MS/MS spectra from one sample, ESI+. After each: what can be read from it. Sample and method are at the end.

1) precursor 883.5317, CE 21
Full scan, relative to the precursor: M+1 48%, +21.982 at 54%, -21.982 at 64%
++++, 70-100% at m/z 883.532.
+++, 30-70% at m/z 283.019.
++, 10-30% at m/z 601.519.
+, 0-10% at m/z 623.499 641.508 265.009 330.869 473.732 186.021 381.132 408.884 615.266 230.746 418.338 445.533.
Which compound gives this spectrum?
Likely formula C45H81O13P ([M+Na]+, ion C45H81NaO13P+). RT = 6.5 min.
Fragment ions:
283.019 = C6H13NaO9P+
601.519 = C39H69O4+
883.532 = C45H81NaO13P+ precursor

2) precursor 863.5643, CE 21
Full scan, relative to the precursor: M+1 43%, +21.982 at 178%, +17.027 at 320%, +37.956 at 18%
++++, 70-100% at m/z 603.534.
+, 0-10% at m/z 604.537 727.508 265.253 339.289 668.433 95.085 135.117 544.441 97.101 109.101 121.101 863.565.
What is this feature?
Likely formula C45H83O13P ([M+H]+, ion C45H84O13P+). Likely class: Glycerophospholipids. RT = 6.7 min.
Fragment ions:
265.253 = C18H33O+
603.534 = C39H71O4+
727.508 = C44H72O6P+
863.565 = C45H84O13P+ precursor

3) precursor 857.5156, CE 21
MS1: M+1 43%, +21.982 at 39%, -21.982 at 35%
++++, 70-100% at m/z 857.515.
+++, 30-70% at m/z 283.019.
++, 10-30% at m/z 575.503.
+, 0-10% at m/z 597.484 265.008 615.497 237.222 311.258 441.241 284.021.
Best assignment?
Likely formula C43H79O13P ([M+Na]+, ion C43H79NaO13P+). RT = 6.3 min.
Fragment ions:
283.019 = C6H13NaO9P+
575.503 = C37H67O4+
857.515 = C43H79NaO13P+ precursor

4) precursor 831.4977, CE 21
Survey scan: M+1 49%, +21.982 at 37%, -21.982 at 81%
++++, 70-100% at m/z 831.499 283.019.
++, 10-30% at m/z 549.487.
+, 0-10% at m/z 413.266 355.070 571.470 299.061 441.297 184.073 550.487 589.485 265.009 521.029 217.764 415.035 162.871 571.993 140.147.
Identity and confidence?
Likely formula C41H77O13P ([M+Na]+, ion C41H77NaO13P+). Likely class: Glycerophospholipids. RT = 6.3 min.
Fragment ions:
283.019 = C6H13NaO9P+
549.487 = C35H65O4+
571.470 = C35H64NaO4+
831.499 = C41H77NaO13P+ precursor

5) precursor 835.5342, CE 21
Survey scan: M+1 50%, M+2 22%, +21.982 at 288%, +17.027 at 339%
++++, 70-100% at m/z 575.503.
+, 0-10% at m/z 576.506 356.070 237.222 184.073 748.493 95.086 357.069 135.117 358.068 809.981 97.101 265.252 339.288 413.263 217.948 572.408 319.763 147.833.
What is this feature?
Likely formula C43H79O13P ([M+H]+, ion C43H80O13P+). Likely class: Glycerophospholipids. RT = 6.3 min.
Fragment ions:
575.503 = C37H67O4+

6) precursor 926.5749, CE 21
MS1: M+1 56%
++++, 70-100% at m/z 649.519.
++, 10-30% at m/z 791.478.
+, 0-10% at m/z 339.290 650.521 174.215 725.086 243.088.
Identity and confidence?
PI 40:7, C49H81O13P, [M+NH4]+; phosphatidylinositol by its class-specific fragments. RT = 6.4 min.
Fragment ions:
649.519 = C43H69O4+

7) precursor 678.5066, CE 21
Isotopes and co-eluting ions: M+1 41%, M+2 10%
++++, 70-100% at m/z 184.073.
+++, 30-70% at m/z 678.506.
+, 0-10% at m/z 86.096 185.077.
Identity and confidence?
Likely formula C36H72NO8P ([M+H]+, ion C36H73NO8P+). RT = 6.5 min.
Fragment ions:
184.073 = C5H15NO4P+
678.506 = C36H73NO8P+ precursor

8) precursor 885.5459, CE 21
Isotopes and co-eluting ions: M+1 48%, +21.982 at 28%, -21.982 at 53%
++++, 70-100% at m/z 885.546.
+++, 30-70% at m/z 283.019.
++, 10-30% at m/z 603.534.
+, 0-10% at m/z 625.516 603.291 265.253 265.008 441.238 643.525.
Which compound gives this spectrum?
Likely formula C45H83O13P ([M+Na]+, ion C45H83NaO13P+). RT = 6.7 min.
Fragment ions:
283.019 = C6H13NaO9P+
603.534 = C39H71O4+
885.546 = C45H83NaO13P+ precursor

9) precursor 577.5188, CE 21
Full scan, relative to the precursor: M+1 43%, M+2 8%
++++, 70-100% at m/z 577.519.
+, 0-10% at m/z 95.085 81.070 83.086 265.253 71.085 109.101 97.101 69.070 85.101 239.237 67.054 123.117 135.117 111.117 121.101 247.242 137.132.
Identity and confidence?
Ion formula C37H69O4+; adduct and structure open. Likely class: Glycerolipids. RT = 6.6 min.
Fragment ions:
67.054 = C5H7+
69.070 = C5H9+
71.085 = C5H11+
81.070 = C6H9+
83.086 = C6H11+
85.101 = C6H13+
95.085 = C7H11+
97.101 = C7H13+
109.101 = C8H13+
111.117 = C8H15+
121.101 = C9H13+
123.117 = C9H15+
135.117 = C10H15+
137.132 = C10H17+
239.237 = C16H31O+
247.242 = C18H31+
265.253 = C18H33O+
577.519 = C37H69O4+ precursor

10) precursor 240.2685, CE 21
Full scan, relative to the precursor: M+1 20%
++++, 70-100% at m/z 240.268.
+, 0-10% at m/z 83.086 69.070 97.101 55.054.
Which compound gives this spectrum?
Ion formula C16H34N+; adduct and structure open. RT = 6.5 min.
Fragment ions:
55.054 = C4H7+
69.070 = C5H9+
83.086 = C6H11+
97.101 = C7H13+
240.268 = C16H34N+ precursor

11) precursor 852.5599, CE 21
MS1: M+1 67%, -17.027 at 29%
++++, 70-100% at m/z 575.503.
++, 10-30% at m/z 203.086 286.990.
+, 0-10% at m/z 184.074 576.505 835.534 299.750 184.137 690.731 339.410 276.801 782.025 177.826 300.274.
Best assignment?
Level 3: PI 34:2 | C43H79O13P | [M+NH4]+. RT = 6.3 min.
Fragment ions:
203.086 = C16H11+
286.990 = C9H5NO10+•
575.503 = C37H67O4+
835.534 = C43H80O13P+

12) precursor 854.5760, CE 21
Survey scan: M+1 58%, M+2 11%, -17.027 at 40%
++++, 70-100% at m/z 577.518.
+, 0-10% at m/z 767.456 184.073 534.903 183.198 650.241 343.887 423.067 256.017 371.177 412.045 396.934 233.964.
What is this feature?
[M+NH4]+ of PI 34:1, C43H81O13P (rule-based lipid annotation). RT = 6.6 min.
Fragment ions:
577.518 = C37H69O4+

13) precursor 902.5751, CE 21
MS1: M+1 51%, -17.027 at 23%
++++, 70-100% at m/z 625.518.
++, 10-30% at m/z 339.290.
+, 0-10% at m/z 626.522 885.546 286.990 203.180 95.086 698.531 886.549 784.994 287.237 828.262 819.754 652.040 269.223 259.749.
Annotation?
Fragments are those of a phosphatidylinositol. Mass fits PI 38:5, C47H81O13P, as [M+NH4]+. Sum composition; the individual chains are not resolved. RT = 6.4 min.
Fragment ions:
339.290 = C21H39O3+
885.546 = C47H82O13P+

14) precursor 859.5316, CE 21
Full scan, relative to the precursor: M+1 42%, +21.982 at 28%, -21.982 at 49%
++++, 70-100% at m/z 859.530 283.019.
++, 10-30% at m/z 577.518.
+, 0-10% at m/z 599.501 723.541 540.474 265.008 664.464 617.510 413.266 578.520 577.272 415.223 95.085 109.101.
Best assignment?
Likely formula C43H81O13P ([M+Na]+, ion C43H81NaO13P+). RT = 6.6 min.
Fragment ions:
283.019 = C6H13NaO9P+
577.518 = C37H69O4+
599.501 = C37H68NaO4+
859.530 = C43H81NaO13P+ precursor

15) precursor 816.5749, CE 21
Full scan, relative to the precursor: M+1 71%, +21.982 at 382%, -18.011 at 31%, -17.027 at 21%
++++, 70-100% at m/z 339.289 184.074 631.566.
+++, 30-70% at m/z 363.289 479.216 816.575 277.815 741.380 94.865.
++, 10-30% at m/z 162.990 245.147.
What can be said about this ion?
[M+H]+ of PS 38:2, C44H82NO10P (rule-based lipid annotation). RT = 6.3 min.
Fragment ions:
339.289 = C21H39O3+
363.289 = C23H39O3+
631.566 = C41H75O4+
816.575 = C44H83NO10P+ precursor

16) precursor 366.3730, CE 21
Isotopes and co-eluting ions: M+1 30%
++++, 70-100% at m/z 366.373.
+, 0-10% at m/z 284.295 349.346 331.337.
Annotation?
Ion formula C24H48NO+; adduct and structure open. RT = 6.5 min.
Fragment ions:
284.295 = C18H38NO+
331.337 = C24H43+
349.346 = C24H45O+
366.373 = C24H48NO+ precursor

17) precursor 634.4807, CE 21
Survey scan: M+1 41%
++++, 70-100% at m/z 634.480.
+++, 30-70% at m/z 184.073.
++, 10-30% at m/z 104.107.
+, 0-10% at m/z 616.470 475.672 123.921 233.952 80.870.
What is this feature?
Likely formula C34H68NO7P ([M+H]+, ion C34H69NO7P+). RT = 6.5 min.
Fragment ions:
104.107 = C5H14NO+
184.073 = C5H15NO4P+
616.470 = C34H67NO6P+
634.480 = C34H69NO7P+ precursor

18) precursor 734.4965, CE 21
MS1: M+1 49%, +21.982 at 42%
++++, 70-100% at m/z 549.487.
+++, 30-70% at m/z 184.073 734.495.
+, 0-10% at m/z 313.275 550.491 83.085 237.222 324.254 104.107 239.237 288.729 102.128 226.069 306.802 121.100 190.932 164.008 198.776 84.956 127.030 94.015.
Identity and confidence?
PS 32:1, C38H72NO10P, [M+H]+; phosphatidylserine by its class-specific fragments. Sum composition; the individual chains are not resolved. RT = 6.6 min.
Fragment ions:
549.487 = C35H65O4+
734.495 = C38H73NO10P+ precursor

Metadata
Sample origin: Homo sapiens; human cytomegalovirus
Mass spectrometer: Thermo Orbitrap Exploris 240
This injection: treatment: HCMV infection with vehicle (water); material: cultured primary fibroblast cells; method: positive mode, reversed phase C18; strain: primary human foreskin fibroblasts (HFF); time: 72 hours post infection; chromatography: Reversed phase; Phenomenex Kinetex C18 (100 x 2.1mm,2.6um)
Title: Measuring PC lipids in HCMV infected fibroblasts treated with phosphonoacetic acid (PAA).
